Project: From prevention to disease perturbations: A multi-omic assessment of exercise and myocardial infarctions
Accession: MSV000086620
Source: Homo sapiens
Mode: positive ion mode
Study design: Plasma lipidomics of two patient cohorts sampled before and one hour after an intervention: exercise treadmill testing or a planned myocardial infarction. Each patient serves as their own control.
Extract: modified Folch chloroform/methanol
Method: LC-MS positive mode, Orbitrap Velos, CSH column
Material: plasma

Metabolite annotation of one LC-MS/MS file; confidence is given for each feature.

{"spectrum": 1, "prec_mz": 580.4561, "z": "1+", "rt_s": 507, "mz": [104.070, 122.081, 221.117, 265.144, 321.206, 394.258, 398.253, 580.457], "ab": [6, 2, 9, 4, 81, 2, 27, 100], "label": ["C4H10NO2+", "", "C13H17O3+", "C15H21O4+", "C19H29O4+", "", "C21H36NO6+", "C34H62NO6+ precursor"]}
Annotation: Ion C34H62NO6+; neutral C34H61NO6, RDBE 5; structure open.

{"spectrum": 2, "prec_mz": 330.2995, "z": "1+", "rt_s": 518, "mz": [145.104, 186.058, 244.264, 270.279, 288.290, 330.300], "ab": [1, 1, 3, 27, 1, 100], "label": ["", "", "C15H34NO+ (C4H6O2 lost)", "C17H36NO+ (C2H4O2 lost)", "", "C19H40NO3+ precursor"]}
Annotation: Composition C19H40NO3+; not identified further. Confidence 0.99.
Ranked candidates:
- 3-oxo-nonadecanoic acid, CCCCCCCCCCCCCCCCC(=O)CC(=O)O as [M+NH4]+ 11%
- 3-(3-dodecoxypropylamino)butanoic acid, CCCCCCCCCCCCOCCCNC(C)CC(=O)O as [M+H]+ 6%
- not listed 83%

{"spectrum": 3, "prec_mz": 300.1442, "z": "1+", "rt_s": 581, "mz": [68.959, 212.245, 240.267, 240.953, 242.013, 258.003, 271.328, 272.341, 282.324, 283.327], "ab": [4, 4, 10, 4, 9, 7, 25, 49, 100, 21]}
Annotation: No annotation.

{"spectrum": 4, "prec_mz": 540.4252, "z": "1+", "rt_s": 808, "mz": [115.076, 169.086, 197.081, 241.108, 270.280, 271.283, 288.290, 297.170, 298.174, 540.427], "ab": [2, 3, 7, 2, 66, 10, 2, 11, 2, 100], "label": ["", "C9H13O3+", "C10H13O4+", "", "C17H36NO+", "", "", "C16H25O5+", "", "C31H58NO6+ precursor"]}
Annotation: Formula C31H57NO6 ([M+H]+), rings plus double bonds: 4. No structure assigned.

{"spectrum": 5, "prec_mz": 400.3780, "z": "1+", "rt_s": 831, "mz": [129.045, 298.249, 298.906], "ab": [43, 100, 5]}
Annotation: Composition C24H50NO3+; not identified further. Confidence 0.92.

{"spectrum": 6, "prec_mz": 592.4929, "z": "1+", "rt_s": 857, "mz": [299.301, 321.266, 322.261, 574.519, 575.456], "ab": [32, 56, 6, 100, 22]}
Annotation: Not annotated.

{"spectrum": 7, "prec_mz": 731.6049, "z": "1+", "rt_s": 1188, "mz": [184.074, 585.552, 590.554, 607.520, 713.611], "ab": [100, 8, 4, 47, 14], "label": ["C5H15NO4P+", "", "", "C38H72O3P+", ""]}
Annotation: Level 3: SM 36:1;O2 | C41H83N2O6P | [M+H]+.

{"spectrum": 8, "prec_mz": 788.6137, "z": "1+", "rt_s": 1303, "mz": [109.992, 156.862, 166.018, 184.073, 279.886, 392.136, 462.700, 650.727, 734.589, 779.529], "ab": [3, 3, 3, 100, 3, 3, 3, 4, 3, 3], "label": ["", "", "", "C5H15NO4P+", "", "", "", "", "", ""]}
Annotation: Level 3: PC 36:1 | C44H86NO8P | [M+H]+. Only the total of carbons and double bonds is known.

{"spectrum": 9, "prec_mz": 337.2730, "z": "1+", "rt_s": 1341, "mz": [95.085, 97.101, 109.101, 121.101, 123.117, 133.101, 147.117, 245.226, 263.237, 337.274], "ab": [21, 6, 16, 8, 10, 6, 6, 6, 14, 100], "label": ["C7H11+", "C7H13+", "C8H13+", "C9H13+", "C9H15+", "C10H13+", "C11H15+", "C18H29+ (C3H8O3 lost)", "C18H31O+ (C3H6O2 lost)", "C21H37O3+ precursor"]}
Annotation: Composition C21H37O3+; not identified further. Confidence 1.00.

{"spectrum": 10, "prec_mz": 823.6641, "z": "1+", "rt_s": 1411, "mz": [146.982, 600.609, 601.612, 619.622, 640.601, 641.604, 642.608, 764.594, 765.597, 766.599], "ab": [25, 3, 3, 3, 100, 96, 17, 38, 41, 8], "label": ["C2H5NaO4P+", "", "", "", "", "", "", "C43H84NNaO6P+ (C3H9N lost)", "", ""]}
Annotation: C46H93N2NaO6P+; most likely C46H93N2O6P as [M+Na]+. No structure assigned. Likely class: Sphingolipids. Confidence 0.98.

{"spectrum": 11, "prec_mz": 628.6009, "z": "1+", "rt_s": 1412, "mz": [250.253, 252.269, 262.253, 264.269, 280.264, 282.279, 610.592, 628.602], "ab": [12, 9, 100, 79, 20, 16, 4, 3], "label": ["C17H32N+", "C17H34N+", "C18H32N+", "C18H34N+", "C18H34NO+", "C18H36NO+", "C42H76NO+ (H2O lost)", "C42H78NO2+ precursor"]}
Annotation: Lipid: Cer 42:3;O2 (C42H79NO3, [M+H-H2O]+).

{"spectrum": 12, "prec_mz": 622.6113, "z": "1+", "rt_s": 1461, "mz": [103.030, 236.236, 245.012, 252.270, 264.268, 282.279, 300.289, 367.357, 582.878, 604.610], "ab": [6, 18, 7, 7, 44, 46, 100, 9, 6, 8], "label": ["", "C16H30N+", "", "", "C18H34N+", "C18H36NO+", "C18H38NO2+", "C24H47O2+", "", ""]}
Annotation: Lipid: Cer 40:1;O2 (C40H79NO3, [M+H]+). Sum composition; the individual chains are not resolved.

{"spectrum": 13, "prec_mz": 644.6324, "z": "1+", "rt_s": 1472, "mz": [266.284, 278.284, 296.295, 626.624], "ab": [13, 100, 22, 4], "label": ["C18H36N+", "C19H36N+", "C19H38NO+", "C43H80NO+ (H2O lost)"]}
Annotation: Composition C43H82NO2+; not identified further. Likely class: Sphingolipids. Confidence 1.00.

{"spectrum": 14, "prec_mz": 940.7363, "z": "1+", "rt_s": 1526, "mz": [91.054, 93.069, 95.085, 121.101, 131.085, 184.073, 317.208, 318.212, 646.490, 924.717], "ab": [37, 38, 38, 43, 35, 63, 100, 43, 38, 75], "label": ["C7H7+", "C7H9+", "C7H11+", "C9H13+", "C10H11+", "", "", "", "", "C61H96O6+•"]}
Annotation: Lipid: TG 58:12 (C61H94O6, [M+NH4]+).

{"spectrum": 15, "prec_mz": 966.7518, "z": "1+", "rt_s": 1545, "mz": [267.231, 337.296, 621.490, 623.593, 645.563, 647.523, 649.493, 669.521, 931.798, 949.799], "ab": [3, 18, 100, 5, 13, 99, 3, 13, 4, 50], "label": ["", "", "C44H63NO+•", "", "", "C40H71O6+", "", "", "", ""]}
Annotation: Composition C63H100NO6+; not identified further. Likely class: Glycerolipids. Confidence 1.00.

{"spectrum": 16, "prec_mz": 897.6909, "z": "1+", "rt_s": 1551, "mz": [99.857, 595.473, 596.475, 597.487, 598.492, 617.454, 618.457, 619.470, 620.473, 897.694], "ab": [3, 11, 3, 23, 7, 16, 5, 32, 10, 100], "label": ["", "C39H63O4+", "", "", "", "", "", "", "", "C57H94NaO6+ precursor"]}
Annotation: C57H94NaO6+; most likely C57H94O6 as [M+Na]+. No structure assigned. Likely class: Glycerolipids. Confidence 0.95.

{"spectrum": 17, "prec_mz": 894.7516, "z": "1+", "rt_s": 1602, "mz": [311.260, 549.492, 573.496, 575.495, 597.463, 599.509, 621.465, 623.486, 649.510, 877.732], "ab": [5, 100, 12, 31, 5, 5, 17, 7, 5, 49], "label": ["", "C38H63NO+•", "", "", "", "", "", "", "", ""]}
Annotation: Composition C57H100NO6+; not identified further. Likely class: Glycerolipids. Confidence 0.91.

{"spectrum": 18, "prec_mz": 920.7666, "z": "1+", "rt_s": 1609, "mz": [293.230, 311.243, 575.484, 576.242, 577.449, 599.475, 623.480, 647.502, 885.724, 903.743], "ab": [3, 4, 100, 2, 2, 3, 10, 16, 2, 31], "label": ["", "", "C40H63O2+", "", "", "", "", "C43H67O4+", "", "C59H99O6+ (NH3 lost)"]}
Annotation: C59H102NO6+; most likely C59H98O6 as [M+NH4]+. No structure assigned. Likely class: Glycerolipids. Confidence 0.96.

{"spectrum": 19, "prec_mz": 886.7830, "z": "1+", "rt_s": 1638, "mz": [95.085, 109.101, 121.101, 135.117, 251.237, 263.237, 587.503, 589.519, 599.503, 601.519], "ab": [24, 17, 14, 14, 12, 15, 68, 100, 17, 69], "label": ["C7H11+", "C8H13+", "C9H13+", "C10H15+", "C17H31O+", "C18H31O+", "C38H67O4+", "C38H69O4+", "C39H67O4+", "C39H69O4+"]}
Annotation: Lipid: TG 53:4 (C56H100O6, [M+NH4]+). Sum composition; the individual chains are not resolved.

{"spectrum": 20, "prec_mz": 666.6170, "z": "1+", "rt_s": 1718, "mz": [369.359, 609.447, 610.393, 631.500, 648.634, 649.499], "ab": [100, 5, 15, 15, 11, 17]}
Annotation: Composition C45H80NO2+; not identified further. Likely class: Steroids and steroid derivatives. Confidence 0.99.

{"spectrum": 21, "prec_mz": 880.8310, "z": "1+", "rt_s": 1758, "mz": [551.537, 579.569, 580.234, 597.608, 599.568, 607.575, 623.506], "ab": [7, 100, 4, 4, 5, 66, 4], "label": ["", "C38H75O3+", "", "", "", "", ""]}
Annotation: Tentative composition C55H110NO6+.
